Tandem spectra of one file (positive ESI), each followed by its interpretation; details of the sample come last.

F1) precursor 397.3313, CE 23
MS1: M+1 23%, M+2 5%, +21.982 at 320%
397.331:100[C24H45O4+ (precursor)] 127.112:11[C8H15O+] 155.143:9[C10H19O+] 57.070:9[C4H9+] 81.070:8[C6H9+] 95.086:3[C7H11+] 99.080:3[C6H11O+] 137.133:2[C10H17+] 71.085:2[C5H11+] 109.101:2[C8H13+] 85.101:1[C6H13+] 67.054:1[C5H7+] 301.156:1 103.094:1 81.016:1 245.856:1 183.106:1 113.016:1 191.209:1
What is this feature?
Ion formula C24H45O4+; adduct and structure open. (p = 0.99). It comes off at 6.3 min.

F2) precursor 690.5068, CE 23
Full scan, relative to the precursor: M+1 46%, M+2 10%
184.073:100[C5H15NO4P+] 185.077:29 186.078:12
Annotation?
Lipid: PC 29:1 (C37H72NO8P, [M+H]+). It comes off at 6.3 min.

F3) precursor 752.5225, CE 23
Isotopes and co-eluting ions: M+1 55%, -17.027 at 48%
184.073:100[C5H15NO4P+] 752.518:21[C42H75NO8P+ (precursor)]
Annotation?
Lipid: PC 34:5 (C42H74NO8P, [M+H]+). It comes off at 6.4 min.

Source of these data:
Source: Homo sapiens
Acquired on: Thermo Orbitrap Exploris 240
Treatment: mock infection
Time: 72 hours post infection
Material: cultured fibroblast cells
Strain: HFF-hTERT fibroblasts
Run details: infection status: Uninfected; sample source: Primary human fibroblast cells (HFF)
Data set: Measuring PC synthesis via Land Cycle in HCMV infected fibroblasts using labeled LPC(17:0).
